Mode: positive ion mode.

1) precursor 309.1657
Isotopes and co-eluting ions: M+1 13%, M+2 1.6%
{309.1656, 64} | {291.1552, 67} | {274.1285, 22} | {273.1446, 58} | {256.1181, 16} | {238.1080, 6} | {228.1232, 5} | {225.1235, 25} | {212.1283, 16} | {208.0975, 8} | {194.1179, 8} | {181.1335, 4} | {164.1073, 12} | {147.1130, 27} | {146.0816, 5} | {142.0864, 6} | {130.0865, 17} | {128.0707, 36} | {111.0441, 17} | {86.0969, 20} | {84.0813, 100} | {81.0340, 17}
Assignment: Level 3: C12H24N2O7 | [M+H]+ | fructosyl-lysine or isomer | NC(CCCCNCC(=O)C(O)C(O)C(O)CO)C(=O)O. Retention 9.9 min. Collision energy 30.
Assigned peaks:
  81.0340 = C5H5O+
  84.0813 = C5H10N+
  86.0969 = C5H12N+
  111.0441 = C6H7O2+
  128.0707 = C6H10NO2+
  130.0865 = C6H12NO2+
  146.0816 = C6H12NO3+
  147.1130 = C6H15N2O2+
  164.1073 = C10H14NO+
  194.1179 = C11H16NO2+
  212.1283 = C11H18NO3+
  225.1235 = C11H17N2O3+
  256.1181 = C12H18NO5+
  273.1446 = C12H21N2O5+
  291.1552 = C12H23N2O6+
  309.1656 = precursor

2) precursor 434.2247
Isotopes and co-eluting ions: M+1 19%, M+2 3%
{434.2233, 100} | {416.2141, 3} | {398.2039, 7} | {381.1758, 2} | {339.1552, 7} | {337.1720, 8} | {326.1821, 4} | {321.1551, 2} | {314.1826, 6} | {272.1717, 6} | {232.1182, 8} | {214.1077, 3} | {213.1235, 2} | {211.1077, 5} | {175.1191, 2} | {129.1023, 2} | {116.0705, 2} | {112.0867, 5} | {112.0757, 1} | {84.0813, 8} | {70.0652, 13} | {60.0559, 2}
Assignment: Likely formula C17H31N5O8 ([M+H]+, ion C17H32N5O8+). Class: Carboxylic acids and derivatives. Retention 9.9 min. Collision energy 30.
Assigned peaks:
  70.0652 = C4H8N+
  84.0813 = C5H10N+
  112.0757 = C6H10NO+
  112.0867 = C5H10N3+
  116.0705 = C5H10NO2+
  129.1023 = C6H13N2O+
  175.1191 = C6H15N4O2+
  211.1077 = C10H15N2O3+
  213.1235 = C10H17N2O3+
  214.1077 = C10H16NO4+
  232.1182 = C10H18NO5+
  272.1717 = C11H22N5O3+
  314.1826 = C13H24N5O4+
  337.1720 = C12H25N4O7+
  339.1552 = C16H23N2O6+
  398.2039 = C17H28N5O6+
  416.2141 = C17H30N5O7+
  434.2233 = precursor

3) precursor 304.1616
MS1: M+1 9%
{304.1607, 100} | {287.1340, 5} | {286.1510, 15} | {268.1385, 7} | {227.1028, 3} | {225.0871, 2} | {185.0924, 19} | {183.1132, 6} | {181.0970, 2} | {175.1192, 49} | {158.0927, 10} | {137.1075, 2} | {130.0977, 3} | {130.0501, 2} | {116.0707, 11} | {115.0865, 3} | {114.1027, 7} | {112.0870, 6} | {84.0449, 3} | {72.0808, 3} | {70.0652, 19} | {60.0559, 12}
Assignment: Likely formula C11H21N5O5 ([M+H]+, ion C11H22N5O5+). Retention 9.9 min. Collision energy 30.
Chance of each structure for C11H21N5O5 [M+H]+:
  gamma-Glutamylarginine, N=C(N)NCCCC(NC(=O)CCC(N)C(=O)O)C(=O)O (0.45)
  other (0.55)
Assigned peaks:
  70.0652 = C4H8N+
  72.0808 = C4H10N+
  84.0449 = C4H6NO+
  112.0870 = C5H10N3+
  114.1027 = C5H12N3+
  115.0865 = C5H11N2O+
  116.0707 = C5H10NO2+
  130.0501 = C5H8NO3+
  130.0977 = C5H12N3O+
  137.1075 = C8H13N2+
  158.0927 = C6H12N3O2+
  175.1192 = C6H15N4O2+
  181.0970 = C9H13N2O2+
  183.1132 = C9H15N2O2+
  185.0924 = C8H13N2O3+
  227.1028 = C10H15N2O4+
  286.1510 = C11H20N5O4+
  304.1607 = precursor

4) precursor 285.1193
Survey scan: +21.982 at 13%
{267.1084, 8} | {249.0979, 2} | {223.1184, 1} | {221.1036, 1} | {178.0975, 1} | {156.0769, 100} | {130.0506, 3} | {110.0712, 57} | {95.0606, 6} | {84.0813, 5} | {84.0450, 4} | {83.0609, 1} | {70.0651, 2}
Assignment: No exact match. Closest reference: Ser-His, NC(CO)C(=O)NC(Cc1cnc[nH]1)C(=O)O ([M+H]+ 243.1088), shifted by +42.0106 (+C2H2O). That gives C11H16N4O5 ([M+H]+). Treat the relationship as a lead only. Retention 10.0 min. Collision energy 30.
Assigned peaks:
  83.0609 = C4H7N2+
  95.0606 = C5H7N2+
  110.0712 = C5H8N3+
  156.0769 = C6H10N3O2+
  221.1036 = C10H13N4O2+
  249.0979 = C11H13N4O3+
  267.1084 = C11H15N4O4+

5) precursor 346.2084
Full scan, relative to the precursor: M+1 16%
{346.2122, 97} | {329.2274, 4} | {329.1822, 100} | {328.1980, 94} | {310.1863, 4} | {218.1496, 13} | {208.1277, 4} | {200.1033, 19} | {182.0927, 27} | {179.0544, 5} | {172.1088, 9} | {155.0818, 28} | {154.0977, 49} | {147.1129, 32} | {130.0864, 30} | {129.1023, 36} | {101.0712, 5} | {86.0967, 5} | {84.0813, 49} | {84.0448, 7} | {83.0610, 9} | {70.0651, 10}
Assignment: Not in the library, but it fragments like glutaminylleucyllysine (CC(C)CC(NC(=O)C(N)CCC(N)=O)C(=O)NC(CCCCN)C(=O)O) offset by -42.0470 = -C3H6. Likely C14H27N5O5, observed as [M+H]+. The formula is firmer than the structure. Retention 10.0 min. Collision energy 30.
Assigned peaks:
  70.0651 = C4H8N+
  83.0610 = C4H7N2+
  84.0448 = C4H6NO+
  84.0813 = C5H10N+
  86.0967 = C5H12N+
  101.0712 = C4H9N2O+
  129.1023 = C6H13N2O+
  130.0864 = C6H12NO2+
  147.1129 = C6H15N2O2+
  154.0977 = C7H12N3O+
  155.0818 = C7H11N2O2+
  172.1088 = C7H14N3O2+
  182.0927 = C8H12N3O2+
  200.1033 = C8H14N3O3+
  218.1496 = C9H20N3O3+
  328.1980 = C14H26N5O4+
  329.1822 = C14H25N4O5+
  346.2122 = precursor

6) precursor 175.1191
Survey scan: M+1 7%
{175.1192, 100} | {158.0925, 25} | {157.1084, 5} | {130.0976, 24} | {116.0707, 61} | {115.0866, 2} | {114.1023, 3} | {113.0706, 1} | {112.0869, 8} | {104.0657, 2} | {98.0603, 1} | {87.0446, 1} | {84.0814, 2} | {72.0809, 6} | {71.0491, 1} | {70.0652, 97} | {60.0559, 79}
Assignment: Arginine, C6H14N4O2, [M+H]+, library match (level 2). SMILES O=C(O)C(N)CCCNC(=N)N Co-elutes with scan 3, which gives this ion as a fragment: possibly formed in the source. Retention 9.9 min. Collision energy 30.
Assigned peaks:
  70.0652 = C4H8N+
  72.0809 = C4H10N+
  112.0869 = C5H10N3+
  113.0706 = C5H9N2O+
  114.1023 = C5H12N3+
  115.0866 = C5H11N2O+
  116.0707 = C5H10NO2+
  130.0976 = C5H12N3O+
  157.1084 = C6H13N4O+
  158.0925 = C6H12N3O2+
  175.1192 = precursor

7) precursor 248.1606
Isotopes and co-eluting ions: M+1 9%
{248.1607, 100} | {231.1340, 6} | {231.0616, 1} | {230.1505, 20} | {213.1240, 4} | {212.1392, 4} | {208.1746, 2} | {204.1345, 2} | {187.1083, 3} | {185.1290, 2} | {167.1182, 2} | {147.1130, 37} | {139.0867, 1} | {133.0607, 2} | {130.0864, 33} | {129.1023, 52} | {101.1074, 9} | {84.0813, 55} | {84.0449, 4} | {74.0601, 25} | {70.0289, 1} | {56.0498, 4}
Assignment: Level 3: related to the [M+H]+ ion of Alpha-Aspartyl-lysine, NCCCCC(NC(=O)C(N)CC(=O)O)C(=O)O, with +H2 -O (-13.9793 Da). Ion C10H22N3O4+, neutral C10H21N3O4. The scaffold is a hypothesis. Retention 9.9 min. Collision energy 30.
Assigned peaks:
  74.0601 = C3H8NO+
  84.0813 = C5H10N+
  101.1074 = C5H13N2+
  129.1023 = C6H13N2O+
  130.0864 = C6H12NO2+
  139.0867 = C7H11N2O+
  147.1130 = C6H15N2O2+
  212.1392 = C10H18N3O2+
  230.1505 = C10H20N3O3+
  248.1607 = precursor

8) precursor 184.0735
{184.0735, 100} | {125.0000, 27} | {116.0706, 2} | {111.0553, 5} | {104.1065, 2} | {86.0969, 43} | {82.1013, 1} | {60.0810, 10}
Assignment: [M]+ of C5H15NO4P: Phosphocholine, C[N+](C)(C)CCOP(=O)([O-])O. Retention 9.9 min. Collision energy 30.
Chance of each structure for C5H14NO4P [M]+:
  Phosphocholine, C[N+](C)(C)CCOP(=O)([O-])O (0.95)
  other (0.05)
Assigned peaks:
  60.0810 = C3H10N+ protonated trimethylamine
  86.0969 = C5H12N+
  125.0000 = C2H6O4P+
  184.0735 = precursor

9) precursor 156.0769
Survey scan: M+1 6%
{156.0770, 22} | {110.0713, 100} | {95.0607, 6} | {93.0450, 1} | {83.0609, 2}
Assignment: Composition C6H10N3O2+; not identified further. Class: Carboxylic acids and derivatives. May be an in-source fragment. Retention 10.0 min. Collision energy 30.
Assigned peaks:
  95.0607 = C5H7N2+
  110.0713 = C5H8N3+
  156.0770 = precursor

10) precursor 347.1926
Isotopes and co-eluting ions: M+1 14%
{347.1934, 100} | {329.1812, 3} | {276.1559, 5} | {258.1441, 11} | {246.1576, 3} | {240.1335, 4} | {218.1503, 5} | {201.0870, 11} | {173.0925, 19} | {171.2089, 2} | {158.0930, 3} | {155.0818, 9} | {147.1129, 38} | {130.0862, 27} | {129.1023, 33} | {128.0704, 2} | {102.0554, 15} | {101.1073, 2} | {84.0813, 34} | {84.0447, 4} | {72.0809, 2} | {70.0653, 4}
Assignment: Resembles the [M+H]+ spectrum of alanylprolyllysine (CC(N)C(=O)N1CCCC1C(=O)NC(CCCCN)C(=O)O, m/z 315.2027); the precursor differs by +O2. Likely C14H26N4O6, observed as [M+H]+. Reads as two more oxygens. Treat the relationship as a lead only. Retention 9.9 min. Collision energy 30.
Assigned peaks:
  70.0653 = C4H8N+
  84.0813 = C5H10N+
  101.1073 = C5H13N2+
  102.0554 = C4H8NO2+
  129.1023 = C6H13N2O+
  130.0862 = C6H12NO2+
  147.1129 = C6H15N2O2+
  173.0925 = C7H13N2O3+
  201.0870 = C8H13N2O4+
  258.1441 = C11H20N3O4+
  276.1559 = C11H22N3O5+
  347.1934 = precursor

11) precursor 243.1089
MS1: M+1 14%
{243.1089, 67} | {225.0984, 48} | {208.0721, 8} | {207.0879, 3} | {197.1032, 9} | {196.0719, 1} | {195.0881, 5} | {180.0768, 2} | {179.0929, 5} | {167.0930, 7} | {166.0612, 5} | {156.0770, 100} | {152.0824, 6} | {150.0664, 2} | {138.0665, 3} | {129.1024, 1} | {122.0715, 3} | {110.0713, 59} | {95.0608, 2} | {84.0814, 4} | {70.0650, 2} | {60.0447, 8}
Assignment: Composition C9H15N4O4+; not identified further. Class: Carboxylic acids and derivatives. Retention 10.0 min. Collision energy 30.
Assigned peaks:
  60.0447 = C2H6NO+
  110.0713 = C5H8N3+
  152.0824 = C7H10N3O+
  156.0770 = C6H10N3O2+
  166.0612 = C7H8N3O2+
  167.0930 = C7H11N4O+
  179.0929 = C8H11N4O+
  195.0881 = C8H11N4O2+
  197.1032 = C8H13N4O2+
  208.0721 = C9H10N3O3+
  225.0984 = C9H13N4O3+
  243.1089 = precursor

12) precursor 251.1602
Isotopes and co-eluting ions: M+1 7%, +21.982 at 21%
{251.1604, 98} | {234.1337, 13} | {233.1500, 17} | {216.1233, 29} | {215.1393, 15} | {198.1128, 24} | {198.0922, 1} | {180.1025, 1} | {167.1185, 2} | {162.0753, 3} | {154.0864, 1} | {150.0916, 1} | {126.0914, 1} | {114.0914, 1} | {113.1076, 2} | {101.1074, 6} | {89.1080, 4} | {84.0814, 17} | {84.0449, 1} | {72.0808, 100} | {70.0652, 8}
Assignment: Likely formula C10H22N2O5 ([M+H]+, ion C10H23N2O5+). Retention 9.9 min. Collision energy 30.
Chance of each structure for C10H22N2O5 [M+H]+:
  NCCCCNCC(=O)C(O)C(O)C(O)CO (in silico) (0.05)
  NCCCCNC1C(O)OC(CO)C(O)C1O (in silico) (0.04)
  NCCCCNCC1(O)OC(CO)C(O)C1O (in silico) (0.04)
  NCCCCNC(C=O)C(O)C(O)C(O)CO (in silico) (0.03)
  other (0.84)
Assigned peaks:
  70.0652 = C4H8N+
  72.0808 = C4H10N+
  84.0814 = C5H10N+
  101.1074 = C5H13N2+
  198.1128 = C10H16NO3+
  215.1393 = C10H19N2O3+
  216.1233 = C10H18NO4+
  233.1500 = C10H21N2O4+
  234.1337 = C10H20NO5+
  251.1604 = precursor

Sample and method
Instrument: Thermo Q Exactive HF hybrid Orbitrap
This injection: run type: pooled QC; material: Feces; chromatography: HILIC; XBridge BEH Amide (100 x 2.1mm,2.5um)
Study: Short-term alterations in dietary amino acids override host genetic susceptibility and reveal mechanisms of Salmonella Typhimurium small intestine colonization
